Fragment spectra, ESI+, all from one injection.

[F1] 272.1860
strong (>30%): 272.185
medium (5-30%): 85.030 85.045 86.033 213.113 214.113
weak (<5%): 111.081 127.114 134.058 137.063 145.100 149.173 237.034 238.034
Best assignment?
[M+H]+ of CAR 7:1, C14H25NO4 (rule-based lipid annotation). It comes off at 2.8 min.
Annotated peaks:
  85.030: C4H5O2+
  111.081: C7H11O+
  127.114: C8H15O+
  134.058: C8H8NO+
  145.100: C11H13+
  213.113: C11H17O4+
  272.185: precursor

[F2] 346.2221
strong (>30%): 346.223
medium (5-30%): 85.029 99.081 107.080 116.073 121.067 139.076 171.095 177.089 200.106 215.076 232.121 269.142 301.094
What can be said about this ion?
Level 3: CAR 10:1;O2 | C17H31NO6 | [M+H]+. It comes off at 2.9 min.
Annotated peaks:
  85.029: C4H5O2+
  99.081: C6H11O+
  139.076: C8H11O2+
  346.223: precursor

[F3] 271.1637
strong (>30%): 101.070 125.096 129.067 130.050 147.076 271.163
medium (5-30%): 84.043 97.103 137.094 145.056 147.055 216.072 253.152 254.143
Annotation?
Ion formula C13H23N2O4+; adduct and structure open. Class: Carboxylic acids and derivatives. It comes off at 3.1 min.
Annotated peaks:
  84.043: C4H6NO+
  97.103: C7H13+
  101.070: C4H9N2O+
  125.096: C8H13O+
  129.067: C5H9N2O2+
  130.050: C5H8NO3+
  137.094: C4H13N2O3+
  147.055: C8H7N2O+
  147.076: C5H11N2O3+
  253.152: C13H21N2O3+
  271.163: precursor

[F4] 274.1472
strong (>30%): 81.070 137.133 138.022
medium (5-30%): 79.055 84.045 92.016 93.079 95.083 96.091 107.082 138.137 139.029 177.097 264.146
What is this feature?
Ion C13H24NO3S+, likely [M+H]+ of C13H23NO3S; structure open. It comes off at 3.4 min.
Candidates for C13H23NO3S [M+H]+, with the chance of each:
  CC1(C)C2CCC1(C)C(NC(=O)CS(C)(=O)=O)C2 (in silico), p=0.14
  none of these, p=0.86
Annotated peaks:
  79.055: C6H7+
  81.070: C6H9+
  84.045: C4H6NO+
  92.016: C2H6NOS+
  137.133: C10H17+
  138.022: C3H8NO3S+

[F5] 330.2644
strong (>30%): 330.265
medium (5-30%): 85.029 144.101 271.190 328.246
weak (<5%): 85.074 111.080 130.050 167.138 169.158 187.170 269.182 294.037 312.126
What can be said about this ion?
Level 3: CAR 11:0 | C18H35NO4 | [M+H]+. It comes off at 4.5 min.
Annotated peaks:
  85.029: C4H5O2+
  111.080: C7H11O+
  130.050: C5H8NO3+
  144.101: C7H14NO2+
  169.158: C11H21O+
  187.170: C11H23O2+
  271.190: C15H27O4+
  330.265: precursor

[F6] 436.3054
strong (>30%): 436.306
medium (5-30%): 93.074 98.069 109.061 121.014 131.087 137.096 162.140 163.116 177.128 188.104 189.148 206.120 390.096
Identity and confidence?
Not annotated. It comes off at 4.7 min.

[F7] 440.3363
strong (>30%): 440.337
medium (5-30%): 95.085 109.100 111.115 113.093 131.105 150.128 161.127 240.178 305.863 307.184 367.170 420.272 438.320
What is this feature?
No annotation. It comes off at 4.8 min.

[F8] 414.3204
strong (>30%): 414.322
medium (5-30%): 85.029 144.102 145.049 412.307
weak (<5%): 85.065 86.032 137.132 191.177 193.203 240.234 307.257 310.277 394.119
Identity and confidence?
CAR 16:1;O, C23H43NO5, [M+H]+; acylcarnitine by its class-specific fragments. It comes off at 5.1 min.
Annotated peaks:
  85.029: C4H5O2+
  85.065: C5H9O+
  137.132: C10H17+
  144.102: C7H14NO2+
  145.049: C6H9O4+
  191.177: C14H23+
  240.234: C15H30NO+
  310.277: C19H36NO2+
  414.322: precursor

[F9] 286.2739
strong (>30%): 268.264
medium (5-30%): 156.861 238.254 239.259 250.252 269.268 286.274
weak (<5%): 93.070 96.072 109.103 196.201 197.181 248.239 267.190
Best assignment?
Ion C17H36NO2+, likely [M+H]+ of C17H35NO2; structure open. It comes off at 5.1 min.
Annotated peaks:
  93.070: C7H9+
  238.254: C16H32N+
  250.252: C17H32N+
  268.264: C17H34NO+
  286.274: precursor

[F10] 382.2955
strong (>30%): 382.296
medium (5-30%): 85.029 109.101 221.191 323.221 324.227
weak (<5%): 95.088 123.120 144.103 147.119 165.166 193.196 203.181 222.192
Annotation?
Lipid: CAR 15:2 (C22H39NO4, [M+H]+). It comes off at 5.2 min.
Annotated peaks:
  85.029: C4H5O2+
  109.101: C8H13+
  144.103: C7H14NO2+
  193.196: C14H25+
  203.181: C15H23+
  221.191: C15H25O+
  323.221: C19H31O4+
  382.296: precursor

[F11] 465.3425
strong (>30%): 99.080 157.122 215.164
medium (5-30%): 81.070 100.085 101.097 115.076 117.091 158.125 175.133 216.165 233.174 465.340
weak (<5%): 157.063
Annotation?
Ion formula C24H49O8+; adduct and structure open. It comes off at 5.3 min.
Annotated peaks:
  81.070: C6H9+
  99.080: C6H11O+
  101.097: C6H13O+
  115.076: C6H11O2+
  117.091: C6H13O2+
  157.122: C9H17O2+
  175.133: C9H19O3+
  215.164: C12H23O3+
  233.174: C12H25O4+
  465.340: precursor

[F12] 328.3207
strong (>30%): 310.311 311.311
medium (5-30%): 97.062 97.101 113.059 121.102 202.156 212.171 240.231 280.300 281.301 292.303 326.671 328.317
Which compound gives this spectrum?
Ion formula C20H42NO2+; adduct and structure open. It comes off at 6.0 min.
Annotated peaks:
  97.101: C7H13+
  113.059: C6H9O2+
  121.102: C9H13+
  240.231: C15H30NO+
  280.300: C19H38N+
  292.303: C20H38N+
  310.311: C20H40NO+
  328.317: precursor

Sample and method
Organism or sample type: Homo sapiens
Acquired on: maXis
Time: Week 8
Method: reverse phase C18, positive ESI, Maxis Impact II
Clinical group: healthy
Material: skin swab, armpit
Data set: Lululemon clothes study
Tags: clothes, beauty
Repository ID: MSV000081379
